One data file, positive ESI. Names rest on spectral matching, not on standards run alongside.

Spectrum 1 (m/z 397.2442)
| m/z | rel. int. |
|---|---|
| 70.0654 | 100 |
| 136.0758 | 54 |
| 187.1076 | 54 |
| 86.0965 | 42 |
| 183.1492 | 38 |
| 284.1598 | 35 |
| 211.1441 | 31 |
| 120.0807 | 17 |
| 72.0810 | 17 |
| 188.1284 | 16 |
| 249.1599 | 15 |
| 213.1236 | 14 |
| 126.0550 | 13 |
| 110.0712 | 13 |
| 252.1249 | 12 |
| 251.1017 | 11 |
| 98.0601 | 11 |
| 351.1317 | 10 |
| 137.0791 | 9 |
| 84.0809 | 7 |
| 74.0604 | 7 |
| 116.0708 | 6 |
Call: Likely formula C19H32N4O5 ([M+H]+, ion C19H33N4O5+). Likely class: Polypeptides. Confidence 0.96. It comes off at 69 s.
Peak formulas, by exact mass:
- 284.1598 C13H22N3O4+
- 252.1249 C16H16N2O+•
- 251.1017 C12H15N2O4+
- 249.1599 C14H21N2O2+
- 213.1236 C10H17N2O3+
- 211.1441 C11H19N2O2+
- 188.1284 C9H18NO3+
- 187.1076 C8H15N2O3+
- 183.1492 C10H19N2O+
- 136.0758 C8H10NO+
- 126.0550 C6H8NO2+
- 120.0807 C8H10N+
- 116.0708 C5H10NO2+
- 110.0712 C5H8N3+
- 98.0601 C5H8NO+
- 86.0965 C5H12N+
- 84.0809 C5H10N+
- 74.0604 C3H8NO+
- 72.0810 C4H10N+
- 70.0654 C4H8N+
Ranked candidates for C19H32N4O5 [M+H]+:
- CC(C)CC(N)C(=O)N1CCCC1C(=O)N1CCCC1C(=O)NC(C)C(=O)O (in silico) (0.07)
- CCC(C)C(N)C(=O)N1CCCC1C(=O)N1CCCC1C(=O)NC(C)C(=O)O (in silico) (0.07)
- other (0.86)

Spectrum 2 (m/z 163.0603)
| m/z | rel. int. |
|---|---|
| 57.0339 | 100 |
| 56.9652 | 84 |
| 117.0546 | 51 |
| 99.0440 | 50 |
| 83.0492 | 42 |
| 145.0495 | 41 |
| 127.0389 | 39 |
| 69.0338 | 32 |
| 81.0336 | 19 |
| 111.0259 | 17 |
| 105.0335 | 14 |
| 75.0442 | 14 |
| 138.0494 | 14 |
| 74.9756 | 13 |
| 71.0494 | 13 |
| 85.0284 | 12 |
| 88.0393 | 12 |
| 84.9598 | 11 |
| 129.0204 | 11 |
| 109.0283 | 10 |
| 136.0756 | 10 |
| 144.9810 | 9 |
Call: Composition C6H11O5+; not identified further. Confidence 1.00. It comes off at 51 s.
Peak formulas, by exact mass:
- 145.0495 C6H9O4+ loss of H2O
- 127.0389 C6H7O3+ loss of 2 H2O
- 117.0546 C5H9O3+ loss of CH2O2
- 109.0283 C6H5O2+ loss of 3 H2O
- 99.0440 C5H7O2+ loss of CH2O2 + H2O
- 85.0284 C4H5O2+ loss of C2H6O3
- 83.0492 C5H7O+ loss of CH4O4
- 81.0336 C5H5O+ loss of CH6O4
- 75.0442 C3H7O2+ loss of C3H4O3
- 71.0494 C4H7O+ loss of C2H4O4
- 69.0338 C4H5O+ loss of C2H6O4
- 57.0339 C3H5O+

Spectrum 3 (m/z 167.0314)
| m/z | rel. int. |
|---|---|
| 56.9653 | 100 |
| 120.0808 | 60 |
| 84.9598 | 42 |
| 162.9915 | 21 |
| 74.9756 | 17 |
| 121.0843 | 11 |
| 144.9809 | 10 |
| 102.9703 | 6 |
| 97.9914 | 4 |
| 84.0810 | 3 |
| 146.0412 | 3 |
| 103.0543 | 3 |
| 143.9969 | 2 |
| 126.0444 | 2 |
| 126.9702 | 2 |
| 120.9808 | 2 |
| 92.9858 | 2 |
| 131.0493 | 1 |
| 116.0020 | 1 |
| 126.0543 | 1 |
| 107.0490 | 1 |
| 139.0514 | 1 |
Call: No annotation. It comes off at 37 s.

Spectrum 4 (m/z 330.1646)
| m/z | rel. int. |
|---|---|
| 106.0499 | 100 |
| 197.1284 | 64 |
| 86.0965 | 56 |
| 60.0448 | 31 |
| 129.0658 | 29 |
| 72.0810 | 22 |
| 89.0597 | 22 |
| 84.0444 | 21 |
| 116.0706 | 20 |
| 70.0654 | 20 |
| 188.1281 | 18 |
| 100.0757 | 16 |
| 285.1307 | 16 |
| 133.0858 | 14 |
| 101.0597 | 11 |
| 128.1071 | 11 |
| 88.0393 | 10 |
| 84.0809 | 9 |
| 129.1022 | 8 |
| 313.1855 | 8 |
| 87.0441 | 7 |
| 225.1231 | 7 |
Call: Composition C14H24N3O6+; not identified further. Confidence 1.00. It comes off at 61 s.
Peak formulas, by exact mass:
- 285.1307 C12H19N3O5+•
- 225.1231 C11H17N2O3+
- 197.1284 C10H17N2O2+
- 188.1281 C9H18NO3+
- 129.1022 C6H13N2O+
- 129.0658 C5H9N2O2+
- 128.1071 C7H14NO+
- 116.0706 C5H10NO2+
- 106.0499 C3H8NO3+
- 101.0597 C5H9O2+
- 100.0757 C5H10NO+
- 89.0597 C4H9O2+
- 88.0393 C3H6NO2+
- 87.0441 C4H7O2+
- 86.0965 C5H12N+
- 84.0809 C5H10N+
- 84.0444 C4H6NO+
- 72.0810 C4H10N+
- 70.0654 C4H8N+
- 60.0448 C2H6NO+

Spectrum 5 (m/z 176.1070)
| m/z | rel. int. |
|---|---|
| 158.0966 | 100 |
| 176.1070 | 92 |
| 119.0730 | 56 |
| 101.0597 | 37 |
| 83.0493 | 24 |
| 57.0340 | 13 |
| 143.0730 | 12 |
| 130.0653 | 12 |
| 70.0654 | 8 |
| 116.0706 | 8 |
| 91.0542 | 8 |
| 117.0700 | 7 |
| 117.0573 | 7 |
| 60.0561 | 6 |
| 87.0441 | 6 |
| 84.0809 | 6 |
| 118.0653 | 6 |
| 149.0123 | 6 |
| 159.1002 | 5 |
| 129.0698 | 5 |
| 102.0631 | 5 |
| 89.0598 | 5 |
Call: Composition C11H14NO+; not identified further. Confidence 0.96. It comes off at 34 s.
Peak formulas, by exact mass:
- 176.1070 C11H14NO+ precursor
- 158.0966 C11H12N+ loss of H2O
- 143.0730 C10H9N+•
- 130.0653 C9H8N+ loss of C2H6O
- 129.0698 C10H9+ loss of CH5NO
- 119.0730 C8H9N+•
- 118.0653 C8H8N+ loss of C3H6O
- 117.0700 C9H9+ loss of C2H5NO
- 91.0542 C7H7+ loss of C4H7NO
- 84.0809 C5H10N+ loss of C6H4O
- 83.0493 C5H7O+ loss of C6H7N
- 70.0654 C4H8N+
- 57.0340 C3H5O+

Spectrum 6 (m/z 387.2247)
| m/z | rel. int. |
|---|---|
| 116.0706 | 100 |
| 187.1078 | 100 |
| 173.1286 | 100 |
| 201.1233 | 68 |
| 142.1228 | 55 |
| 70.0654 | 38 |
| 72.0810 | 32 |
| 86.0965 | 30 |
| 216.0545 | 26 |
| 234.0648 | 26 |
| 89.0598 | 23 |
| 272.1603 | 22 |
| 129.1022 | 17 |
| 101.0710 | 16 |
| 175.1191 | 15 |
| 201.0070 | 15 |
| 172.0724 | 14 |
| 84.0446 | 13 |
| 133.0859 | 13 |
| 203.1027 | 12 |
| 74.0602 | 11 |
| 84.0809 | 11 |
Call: Likely formula C17H30N4O6 ([M+H]+, ion C17H31N4O6+). Likely class: Polypeptides. Confidence 0.94. It comes off at 40 s.
Peak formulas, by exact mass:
- 272.1603 C12H22N3O4+
- 203.1027 C8H15N2O4+
- 201.1233 C9H17N2O3+
- 187.1078 C8H15N2O3+
- 175.1191 C6H15N4O2+
- 173.1286 C8H17N2O2+
- 172.0724 C6H10N3O3+
- 142.1228 C8H16NO+
- 129.1022 C6H13N2O+
- 116.0706 C5H10NO2+
- 101.0710 C4H9N2O+
- 89.0598 C4H9O2+
- 86.0965 C5H12N+
- 84.0809 C5H10N+
- 84.0446 C4H6NO+
- 74.0602 C3H8NO+
- 72.0810 C4H10N+
- 70.0654 C4H8N+
Ranked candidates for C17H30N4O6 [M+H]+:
- CC(C)CC(NC(=O)C(N)CO)C(=O)NC(C)C(=O)N1CCCC1C(=O)O (in silico) (0.07)
- CCC(C)C(NC(=O)C(N)CO)C(=O)NC(C)C(=O)N1CCCC1C(=O)O (in silico) (0.05)
- other (0.88)

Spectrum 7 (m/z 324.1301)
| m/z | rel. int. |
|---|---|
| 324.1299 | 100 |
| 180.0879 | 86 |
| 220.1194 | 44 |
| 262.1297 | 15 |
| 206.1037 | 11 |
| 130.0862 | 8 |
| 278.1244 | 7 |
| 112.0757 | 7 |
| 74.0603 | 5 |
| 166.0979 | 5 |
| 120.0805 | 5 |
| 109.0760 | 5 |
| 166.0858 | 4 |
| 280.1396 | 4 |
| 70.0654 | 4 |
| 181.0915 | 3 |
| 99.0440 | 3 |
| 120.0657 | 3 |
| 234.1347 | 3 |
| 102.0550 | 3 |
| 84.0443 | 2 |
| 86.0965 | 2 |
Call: Formula C13H17N5O5 ([M+H]+), rings plus double bonds: 8. No structure assigned. It comes off at 95 s.
Peak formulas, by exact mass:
- 324.1299 C13H18N5O5+ precursor
- 280.1396 C12H18N5O3+ loss of CO2
- 278.1244 C12H16N5O3+ loss of CH2O2
- 262.1297 C12H16N5O2+ loss of CH2O3
- 220.1194 C10H14N5O+
- 206.1037 C9H12N5O+
- 180.0879 C7H10N5O+
- 166.0979 C8H12N3O+
- 166.0858 C9H12NO2+
- 130.0862 C6H12NO2+
- 120.0805 C8H10N+
- 112.0757 C6H10NO+
- 109.0760 C6H9N2+
- 74.0603 C3H8NO+
- 70.0654 C4H8N+

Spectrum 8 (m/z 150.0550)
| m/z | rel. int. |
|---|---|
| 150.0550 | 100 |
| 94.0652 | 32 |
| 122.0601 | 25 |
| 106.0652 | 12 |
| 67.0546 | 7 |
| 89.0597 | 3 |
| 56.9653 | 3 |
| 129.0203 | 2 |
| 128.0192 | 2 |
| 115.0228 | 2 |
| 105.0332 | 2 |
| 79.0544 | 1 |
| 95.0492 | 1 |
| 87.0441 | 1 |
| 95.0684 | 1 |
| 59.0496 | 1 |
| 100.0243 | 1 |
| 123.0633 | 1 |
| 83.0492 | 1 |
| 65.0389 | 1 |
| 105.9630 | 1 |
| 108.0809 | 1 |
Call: Composition C8H8NO2+; not identified further. Confidence 1.00. It comes off at 36 s.
Peak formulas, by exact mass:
- 150.0550 C8H8NO2+ precursor
- 122.0601 C7H8NO+ loss of CO
- 106.0652 C7H8N+ loss of CO2
- 105.0332 C7H5O+ loss of CH3NO
- 94.0652 C6H8N+ loss of C2O2
- 79.0544 C6H7+ loss of C2HNO2
- 67.0546 C5H7+ loss of C3HNO2

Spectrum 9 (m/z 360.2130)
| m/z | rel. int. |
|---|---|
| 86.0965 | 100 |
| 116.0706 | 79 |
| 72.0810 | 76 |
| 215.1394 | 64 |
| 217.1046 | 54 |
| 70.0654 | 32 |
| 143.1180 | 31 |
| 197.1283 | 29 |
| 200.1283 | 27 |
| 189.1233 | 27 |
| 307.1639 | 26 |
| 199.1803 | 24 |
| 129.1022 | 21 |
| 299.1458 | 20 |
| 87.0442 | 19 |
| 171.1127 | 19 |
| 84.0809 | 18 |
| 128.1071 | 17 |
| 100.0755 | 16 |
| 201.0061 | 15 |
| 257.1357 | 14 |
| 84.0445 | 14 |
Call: Likely formula C16H29N3O6 ([M+H]+, ion C16H30N3O6+). Confidence 0.94. It comes off at 68 s.
Peak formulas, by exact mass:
- 307.1639 C16H23N2O4+ loss of 2 H2O + NH3
- 215.1394 C10H19N2O3+
- 200.1283 C10H18NO3+
- 199.1803 C11H23N2O+
- 197.1283 C10H17N2O2+
- 189.1233 C8H17N2O3+
- 171.1127 C8H15N2O2+
- 143.1180 C7H15N2O+
- 129.1022 C6H13N2O+
- 128.1071 C7H14NO+
- 116.0706 C5H10NO2+
- 100.0755 C5H10NO+
- 87.0442 C4H7O2+
- 86.0965 C5H12N+
- 84.0809 C5H10N+
- 84.0445 C4H6NO+
- 72.0810 C4H10N+
- 70.0654 C4H8N+

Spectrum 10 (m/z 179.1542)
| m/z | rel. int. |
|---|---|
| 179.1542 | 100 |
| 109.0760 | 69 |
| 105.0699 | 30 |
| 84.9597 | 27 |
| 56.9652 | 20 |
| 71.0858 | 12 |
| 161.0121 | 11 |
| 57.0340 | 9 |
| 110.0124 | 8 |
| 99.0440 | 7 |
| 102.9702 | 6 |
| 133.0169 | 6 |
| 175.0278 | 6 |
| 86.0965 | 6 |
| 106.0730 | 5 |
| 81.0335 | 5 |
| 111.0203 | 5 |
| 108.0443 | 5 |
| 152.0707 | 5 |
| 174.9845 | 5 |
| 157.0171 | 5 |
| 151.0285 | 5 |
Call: Composition C11H19N2+; not identified further. Confidence 0.99. It comes off at 60 s.
Peak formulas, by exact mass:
- 179.1542 C11H19N2+ precursor
- 109.0760 C6H9N2+ loss of C5H10
- 105.0699 C8H9+ loss of C3H10N2
- 86.0965 C5H12N+ loss of C6H7N
- 71.0858 C5H11+

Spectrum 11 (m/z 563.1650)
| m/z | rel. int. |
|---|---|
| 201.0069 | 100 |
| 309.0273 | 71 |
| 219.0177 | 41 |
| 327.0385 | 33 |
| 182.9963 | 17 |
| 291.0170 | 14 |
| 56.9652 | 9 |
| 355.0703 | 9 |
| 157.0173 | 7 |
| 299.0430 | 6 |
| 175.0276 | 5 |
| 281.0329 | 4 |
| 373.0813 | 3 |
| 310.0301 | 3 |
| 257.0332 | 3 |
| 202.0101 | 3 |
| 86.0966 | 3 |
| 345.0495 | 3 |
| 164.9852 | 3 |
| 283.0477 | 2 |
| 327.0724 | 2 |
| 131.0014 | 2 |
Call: Not annotated. It comes off at 43 s.

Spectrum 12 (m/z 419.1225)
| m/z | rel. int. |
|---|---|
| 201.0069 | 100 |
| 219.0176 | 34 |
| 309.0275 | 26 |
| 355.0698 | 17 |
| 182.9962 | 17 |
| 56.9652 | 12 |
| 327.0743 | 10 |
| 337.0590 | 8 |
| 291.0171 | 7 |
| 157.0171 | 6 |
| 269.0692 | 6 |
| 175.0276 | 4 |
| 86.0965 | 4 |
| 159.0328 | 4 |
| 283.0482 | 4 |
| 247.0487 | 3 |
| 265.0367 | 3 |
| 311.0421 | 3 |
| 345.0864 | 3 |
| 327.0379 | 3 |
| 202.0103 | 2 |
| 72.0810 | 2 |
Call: No confident match or formula. It comes off at 66 s.

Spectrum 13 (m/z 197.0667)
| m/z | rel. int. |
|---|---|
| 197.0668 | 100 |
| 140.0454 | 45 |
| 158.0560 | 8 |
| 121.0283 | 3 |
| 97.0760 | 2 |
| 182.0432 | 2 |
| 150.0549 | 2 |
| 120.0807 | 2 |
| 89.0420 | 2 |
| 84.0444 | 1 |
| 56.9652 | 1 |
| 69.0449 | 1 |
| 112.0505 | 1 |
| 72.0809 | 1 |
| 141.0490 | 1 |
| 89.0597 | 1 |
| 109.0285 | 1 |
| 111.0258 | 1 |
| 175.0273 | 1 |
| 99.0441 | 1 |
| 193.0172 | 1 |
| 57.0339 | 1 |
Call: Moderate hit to 1,7-dimethyluric acid, Cn1c(=O)[nH]c2[nH]c(=O)n(C)c2c1=O; C7H8N4O3 as [M+H]+. The formula is firmer than the structure. Class: Organoheterocyclic compounds > Imidazopyrimidines. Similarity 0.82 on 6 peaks. It comes off at 48 s.
Peak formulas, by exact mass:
- 197.0668 C7H9N4O3+ precursor
- 158.0560 C5H8N3O3+ loss of C2HN
- 140.0454 C5H6N3O2+ loss of C2H3NO
- 112.0505 C4H6N3O+ loss of C3H3NO2
- 69.0449 C3H5N2+

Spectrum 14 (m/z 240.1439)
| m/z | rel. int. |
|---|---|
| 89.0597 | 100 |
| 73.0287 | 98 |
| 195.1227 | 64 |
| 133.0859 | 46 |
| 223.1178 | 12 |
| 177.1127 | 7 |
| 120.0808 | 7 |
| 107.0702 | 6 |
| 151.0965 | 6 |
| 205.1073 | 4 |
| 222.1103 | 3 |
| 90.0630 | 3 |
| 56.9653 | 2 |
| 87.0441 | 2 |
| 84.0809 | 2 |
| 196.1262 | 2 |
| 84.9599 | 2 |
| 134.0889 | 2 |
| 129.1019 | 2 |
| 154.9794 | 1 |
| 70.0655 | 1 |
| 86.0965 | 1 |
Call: Composition C9H22NO6+; not identified further. Likely class: Carboxylic acids and derivatives. Confidence 1.00. It comes off at 65 s.
Peak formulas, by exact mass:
- 223.1178 C9H19O6+ loss of NH3
- 195.1227 C8H19O5+ loss of CH3NO
- 177.1127 C8H17O4+ loss of CH5NO2
- 151.0965 C6H15O4+ loss of C3H7NO2
- 107.0702 C4H11O3+
- 89.0597 C4H9O2+
- 73.0287 C3H5O2+

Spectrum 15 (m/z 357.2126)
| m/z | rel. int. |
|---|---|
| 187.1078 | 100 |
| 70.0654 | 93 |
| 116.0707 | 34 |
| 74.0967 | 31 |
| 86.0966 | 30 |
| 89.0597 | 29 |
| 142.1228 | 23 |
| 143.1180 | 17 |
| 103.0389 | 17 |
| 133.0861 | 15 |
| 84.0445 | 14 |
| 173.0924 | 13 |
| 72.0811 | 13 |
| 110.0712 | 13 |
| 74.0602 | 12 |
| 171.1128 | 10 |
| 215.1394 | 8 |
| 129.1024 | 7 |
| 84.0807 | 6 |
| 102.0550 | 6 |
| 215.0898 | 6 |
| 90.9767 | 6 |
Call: Likely formula C16H28N4O5 ([M+H]+, ion C16H29N4O5+). Likely class: Polypeptides. Confidence 0.98. It comes off at 81 s.
Peak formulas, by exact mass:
- 215.1394 C10H19N2O3+
- 187.1078 C8H15N2O3+
- 173.0924 C7H13N2O3+
- 171.1128 C8H15N2O2+
- 143.1180 C7H15N2O+
- 142.1228 C8H16NO+
- 129.1024 C6H13N2O+
- 116.0707 C5H10NO2+
- 110.0712 C5H8N3+
- 103.0389 C4H7O3+
- 102.0550 C4H8NO2+
- 89.0597 C4H9O2+
- 86.0966 C5H12N+
- 84.0807 C5H10N+
- 84.0445 C4H6NO+
- 74.0967 C4H12N+
- 74.0602 C3H8NO+
- 72.0811 C4H10N+
- 70.0654 C4H8N+

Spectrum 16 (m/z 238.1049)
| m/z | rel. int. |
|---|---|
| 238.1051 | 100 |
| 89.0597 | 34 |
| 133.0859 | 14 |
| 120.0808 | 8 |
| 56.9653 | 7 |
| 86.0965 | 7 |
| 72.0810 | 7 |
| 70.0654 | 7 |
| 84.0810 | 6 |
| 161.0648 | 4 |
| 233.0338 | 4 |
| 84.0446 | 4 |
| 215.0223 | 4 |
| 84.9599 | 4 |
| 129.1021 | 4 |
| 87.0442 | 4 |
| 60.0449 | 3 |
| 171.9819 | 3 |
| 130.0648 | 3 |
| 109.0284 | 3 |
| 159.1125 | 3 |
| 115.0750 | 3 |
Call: Composition C10H17NNaO4+; not identified further. Likely class: Carboxylic acids and derivatives. Another ion of the same compound would help confirm this. Confidence 0.95. It comes off at 95 s.
Peak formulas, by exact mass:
- 238.1051 C10H17NNaO4+ precursor
- 130.0648 C9H8N+
- 120.0808 C8H10N+
- 115.0750 C6H11O2+
- 109.0284 C6H5O2+
- 89.0597 C4H9O2+
- 87.0442 C4H7O2+
- 86.0965 C5H12N+
- 84.0810 C5H10N+
- 84.0446 C4H6NO+
- 72.0810 C4H10N+
- 70.0654 C4H8N+
- 60.0449 C2H6NO+

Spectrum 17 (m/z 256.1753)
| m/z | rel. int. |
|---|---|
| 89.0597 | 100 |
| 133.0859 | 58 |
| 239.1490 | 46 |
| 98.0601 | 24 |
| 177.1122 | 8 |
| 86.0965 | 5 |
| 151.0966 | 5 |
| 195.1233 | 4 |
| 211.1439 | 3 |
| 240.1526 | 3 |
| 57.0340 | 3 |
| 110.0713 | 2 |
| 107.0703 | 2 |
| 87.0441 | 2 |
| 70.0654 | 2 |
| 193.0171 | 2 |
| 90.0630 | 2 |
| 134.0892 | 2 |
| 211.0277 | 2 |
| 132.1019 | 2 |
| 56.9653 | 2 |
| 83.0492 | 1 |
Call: Composition C10H26NO6+; not identified further. Likely class: Organooxygen compounds. Confidence 1.00. It comes off at 35 s.
Peak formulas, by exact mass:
- 239.1490 C10H23O6+ loss of NH3
- 177.1122 C8H17O4+ loss of C2H9NO2
- 151.0966 C6H15O4+
- 89.0597 C4H9O2+

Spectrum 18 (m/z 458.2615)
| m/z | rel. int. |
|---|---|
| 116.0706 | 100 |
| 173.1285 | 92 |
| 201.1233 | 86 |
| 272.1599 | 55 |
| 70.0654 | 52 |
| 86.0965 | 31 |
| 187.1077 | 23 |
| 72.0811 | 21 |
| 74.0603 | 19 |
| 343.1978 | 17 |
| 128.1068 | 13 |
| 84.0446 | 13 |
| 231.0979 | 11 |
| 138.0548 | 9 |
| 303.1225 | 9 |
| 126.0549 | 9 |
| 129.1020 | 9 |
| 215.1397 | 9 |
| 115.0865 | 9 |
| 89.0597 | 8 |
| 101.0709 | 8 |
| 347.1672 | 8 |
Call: Likely formula C20H35N5O7 ([M+H]+, ion C20H36N5O7+). Likely class: Polypeptides. Confidence 0.97. It comes off at 66 s.
Peak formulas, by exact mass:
- 343.1978 C15H27N4O5+
- 303.1225 C17H19O5+
- 272.1599 C12H22N3O4+
- 231.0979 C9H15N2O5+
- 215.1397 C10H19N2O3+
- 201.1233 C9H17N2O3+
- 187.1077 C8H15N2O3+
- 173.1285 C8H17N2O2+
- 138.0548 C7H8NO2+
- 129.1020 C6H13N2O+
- 128.1068 C7H14NO+
- 126.0549 C6H8NO2+
- 116.0706 C5H10NO2+
- 115.0865 C5H11N2O+
- 101.0709 C4H9N2O+
- 89.0597 C4H9O2+
- 86.0965 C5H12N+
- 84.0446 C4H6NO+
- 74.0603 C3H8NO+
- 72.0811 C4H10N+
- 70.0654 C4H8N+

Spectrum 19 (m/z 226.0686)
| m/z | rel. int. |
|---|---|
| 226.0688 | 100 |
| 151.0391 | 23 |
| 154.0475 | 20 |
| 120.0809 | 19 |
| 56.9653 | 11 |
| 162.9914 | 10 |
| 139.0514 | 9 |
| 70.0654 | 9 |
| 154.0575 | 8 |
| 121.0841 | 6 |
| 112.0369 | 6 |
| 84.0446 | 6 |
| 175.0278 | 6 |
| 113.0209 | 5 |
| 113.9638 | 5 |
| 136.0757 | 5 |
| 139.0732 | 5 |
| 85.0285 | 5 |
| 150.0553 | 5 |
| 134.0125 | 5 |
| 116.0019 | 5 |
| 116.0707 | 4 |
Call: Composition C8H13NNaO5+; not identified further. Another ion of the same compound would help confirm this. Confidence 0.96. It comes off at 38 s.
Peak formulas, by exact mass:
- 226.0688 C8H13NNaO5+ precursor
- 154.0475 C5H9NNaO3+ loss of C3H4O2
- 151.0391 C8H7O3+ loss of H6NNaO2
- 150.0553 C8H8NO2+ loss of H5NaO3
- 139.0732 C6H12NaO2+ loss of C2HNO3
- 116.0707 C5H10NO2+
- 113.0209 C3H6NaO3+
- 112.0369 C3H7NNaO2+
- 85.0285 C4H5O2+
- 84.0446 C4H6NO+
- 70.0654 C4H8N+

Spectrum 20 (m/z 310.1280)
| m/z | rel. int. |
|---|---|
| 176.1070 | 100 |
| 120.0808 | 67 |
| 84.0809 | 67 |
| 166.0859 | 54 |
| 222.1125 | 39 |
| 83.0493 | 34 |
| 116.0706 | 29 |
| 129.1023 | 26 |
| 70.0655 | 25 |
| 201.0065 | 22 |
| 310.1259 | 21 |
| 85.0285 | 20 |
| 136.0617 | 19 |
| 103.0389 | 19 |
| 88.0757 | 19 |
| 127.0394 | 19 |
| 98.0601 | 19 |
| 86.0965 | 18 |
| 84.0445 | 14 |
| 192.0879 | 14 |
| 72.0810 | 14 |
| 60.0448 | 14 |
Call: Likely formula C15H19NO6 ([M+H]+, ion C15H20NO6+). Likely class: Carboxylic acids and derivatives. Confidence 0.79. It comes off at 63 s.
Peak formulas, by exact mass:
- 310.1259 C15H20NO6+ precursor
- 222.1125 C12H16NO3+ loss of C3H4O3
- 176.1070 C11H14NO+
- 166.0859 C9H12NO2+
- 127.0394 C6H7O3+
- 120.0808 C8H10N+
- 116.0706 C5H10NO2+
- 103.0389 C4H7O3+
- 98.0601 C5H8NO+
- 88.0757 C4H10NO+
- 86.0965 C5H12N+
- 85.0285 C4H5O2+
- 84.0809 C5H10N+
- 84.0445 C4H6NO+
- 83.0493 C5H7O+
- 72.0810 C4H10N+
- 70.0655 C4H8N+
- 60.0448 C2H6NO+

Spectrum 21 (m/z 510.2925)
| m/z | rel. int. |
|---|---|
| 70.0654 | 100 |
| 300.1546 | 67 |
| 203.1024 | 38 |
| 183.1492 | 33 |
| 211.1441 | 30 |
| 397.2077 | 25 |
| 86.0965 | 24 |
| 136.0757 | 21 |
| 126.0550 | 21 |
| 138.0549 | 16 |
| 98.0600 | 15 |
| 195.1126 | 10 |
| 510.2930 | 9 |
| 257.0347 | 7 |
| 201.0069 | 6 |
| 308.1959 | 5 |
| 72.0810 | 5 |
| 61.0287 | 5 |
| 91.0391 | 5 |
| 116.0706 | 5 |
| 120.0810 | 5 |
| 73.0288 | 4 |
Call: Likely formula C24H39N5O7 ([M+H]+, ion C24H40N5O7+). Likely class: Polypeptides. Confidence 0.92. It comes off at 56 s.
Peak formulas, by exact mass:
- 510.2930 C24H40N5O7+ precursor
- 397.2077 C18H29N4O6+
- 308.1959 C16H26N3O3+
- 300.1546 C13H22N3O5+
- 211.1441 C11H19N2O2+
- 203.1024 C8H15N2O4+
- 195.1126 C10H15N2O2+
- 183.1492 C10H19N2O+
- 138.0549 C7H8NO2+
- 136.0757 C8H10NO+
- 126.0550 C6H8NO2+
- 120.0810 C8H10N+
- 116.0706 C5H10NO2+
- 98.0600 C5H8NO+
- 91.0391 C3H7O3+
- 86.0965 C5H12N+
- 73.0288 C3H5O2+
- 72.0810 C4H10N+
- 70.0654 C4H8N+
- 61.0287 C2H5O2+

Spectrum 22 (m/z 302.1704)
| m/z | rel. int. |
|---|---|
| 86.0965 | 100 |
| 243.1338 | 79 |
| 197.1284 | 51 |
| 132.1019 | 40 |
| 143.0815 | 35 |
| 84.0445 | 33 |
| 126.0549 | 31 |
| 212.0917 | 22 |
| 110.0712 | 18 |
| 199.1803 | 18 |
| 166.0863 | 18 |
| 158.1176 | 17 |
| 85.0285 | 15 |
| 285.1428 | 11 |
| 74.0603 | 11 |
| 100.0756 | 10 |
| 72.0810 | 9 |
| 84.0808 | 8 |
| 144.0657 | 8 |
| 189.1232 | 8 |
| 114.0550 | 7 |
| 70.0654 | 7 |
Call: Likely formula C13H23N3O5 ([M+H]+, ion C13H24N3O5+). Likely class: Carboxylic acids and derivatives. Confidence 0.92. It comes off at 62 s.
Peak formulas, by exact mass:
- 243.1338 C11H19N2O4+ loss of C2H5NO
- 212.0917 C10H14NO4+ loss of C3H10N2O
- 199.1803 C11H23N2O+
- 197.1284 C10H17N2O2+
- 189.1232 C8H17N2O3+
- 166.0863 C9H12NO2+
- 158.1176 C8H16NO2+
- 144.0657 C6H10NO3+
- 143.0815 C6H11N2O2+
- 132.1019 C6H14NO2+
- 126.0549 C6H8NO2+
- 114.0550 C5H8NO2+
- 110.0712 C5H8N3+
- 100.0756 C5H10NO+
- 86.0965 C5H12N+
- 85.0285 C4H5O2+
- 84.0808 C5H10N+
- 84.0445 C4H6NO+
- 74.0603 C3H8NO+
- 72.0810 C4H10N+
- 70.0654 C4H8N+

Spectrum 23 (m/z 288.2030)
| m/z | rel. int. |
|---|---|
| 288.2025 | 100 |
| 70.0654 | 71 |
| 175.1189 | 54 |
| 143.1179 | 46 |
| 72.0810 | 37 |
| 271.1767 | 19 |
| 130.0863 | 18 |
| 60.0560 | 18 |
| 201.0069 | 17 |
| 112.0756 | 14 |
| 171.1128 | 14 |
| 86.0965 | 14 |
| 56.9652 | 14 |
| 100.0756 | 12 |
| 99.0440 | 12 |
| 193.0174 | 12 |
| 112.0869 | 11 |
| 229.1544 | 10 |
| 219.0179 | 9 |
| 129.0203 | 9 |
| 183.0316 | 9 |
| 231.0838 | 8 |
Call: Ion formula probably C12H26N5O3+. Confidence 0.80. It comes off at 55 s.
Peak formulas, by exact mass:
- 288.2025 C12H26N5O3+ precursor
- 271.1767 C12H23N4O3+ loss of NH3
- 229.1544 C11H21N2O3+ loss of CH5N3
- 175.1189 C6H15N4O2+
- 171.1128 C8H15N2O2+
- 143.1179 C7H15N2O+
- 130.0863 C6H12NO2+
- 112.0869 C5H10N3+
- 112.0756 C6H10NO+
- 100.0756 C5H10NO+
- 99.0440 C5H7O2+
- 86.0965 C5H12N+
- 72.0810 C4H10N+
- 70.0654 C4H8N+

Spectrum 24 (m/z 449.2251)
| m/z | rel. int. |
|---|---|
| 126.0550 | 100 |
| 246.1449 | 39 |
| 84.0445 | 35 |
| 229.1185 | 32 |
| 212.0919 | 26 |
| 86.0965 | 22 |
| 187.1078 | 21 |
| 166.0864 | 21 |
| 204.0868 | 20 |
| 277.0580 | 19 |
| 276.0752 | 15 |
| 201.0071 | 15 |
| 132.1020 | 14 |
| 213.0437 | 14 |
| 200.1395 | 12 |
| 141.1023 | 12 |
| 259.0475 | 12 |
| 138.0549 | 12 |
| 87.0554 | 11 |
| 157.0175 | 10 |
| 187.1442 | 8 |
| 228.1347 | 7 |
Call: Likely formula C18H32N4O9 ([M+H]+, ion C18H33N4O9+). Confidence 0.95. It comes off at 35 s.
Peak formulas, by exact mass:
- 246.1449 C10H20N3O4+
- 229.1185 C10H17N2O4+
- 228.1347 C10H18N3O3+
- 212.0919 C10H14NO4+
- 204.0868 C8H14NO5+
- 200.1395 C9H18N3O2+
- 187.1442 C9H19N2O2+
- 187.1078 C8H15N2O3+
- 166.0864 C9H12NO2+
- 141.1023 C7H13N2O+
- 138.0549 C7H8NO2+
- 132.1020 C6H14NO2+
- 126.0550 C6H8NO2+
- 87.0554 C3H7N2O+
- 86.0965 C5H12N+
- 84.0445 C4H6NO+
Ranked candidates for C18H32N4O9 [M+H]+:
- CC(=O)NC1C(NC(=O)CC(N)C(=O)NC(CC(C)C)C(=O)O)OC(CO)C(O)C1O (in silico) (0.10)
- CCC(C)C(NC(=O)C(N)CC(=O)NC1OC(CO)C(O)C(O)C1NC(C)=O)C(=O)O (in silico) (0.03)
- other (0.87)

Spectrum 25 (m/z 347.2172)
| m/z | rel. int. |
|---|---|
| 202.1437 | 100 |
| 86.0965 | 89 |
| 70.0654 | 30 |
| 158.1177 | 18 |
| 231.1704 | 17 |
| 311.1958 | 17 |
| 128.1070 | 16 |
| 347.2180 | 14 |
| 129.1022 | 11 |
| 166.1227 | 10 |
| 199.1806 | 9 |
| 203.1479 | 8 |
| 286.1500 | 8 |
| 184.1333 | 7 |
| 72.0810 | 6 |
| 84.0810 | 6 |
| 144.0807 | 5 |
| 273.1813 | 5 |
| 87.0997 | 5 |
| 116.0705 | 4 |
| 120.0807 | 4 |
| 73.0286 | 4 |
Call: Likely formula C16H30N2O6 ([M+H]+, ion C16H31N2O6+). Likely class: Carboxylic acids and derivatives. Confidence 0.86. It comes off at 99 s.
Peak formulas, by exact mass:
- 347.2180 C16H31N2O6+ precursor
- 311.1958 C16H27N2O4+ loss of 2 H2O
- 273.1813 C13H25N2O4+ loss of C3H6O2
- 231.1704 C11H23N2O3+
- 202.1437 C10H20NO3+
- 199.1806 C11H23N2O+
- 184.1333 C10H18NO2+
- 166.1227 C10H16NO+
- 158.1177 C8H16NO2+
- 144.0807 C10H10N+
- 129.1022 C6H13N2O+
- 128.1070 C7H14NO+
- 120.0807 C8H10N+
- 116.0705 C5H10NO2+
- 86.0965 C5H12N+
- 84.0810 C5H10N+
- 72.0810 C4H10N+
- 70.0654 C4H8N+

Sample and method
Organism: Homo sapiens
Acquired on: Q Exactive
Study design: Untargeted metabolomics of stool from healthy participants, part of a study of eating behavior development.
Clinical group: healthy
Method: C18 RP-UHPLC, Q Exactive, positive mode
Extract: ethanol-water (9:1)
Material: stool
Dataset: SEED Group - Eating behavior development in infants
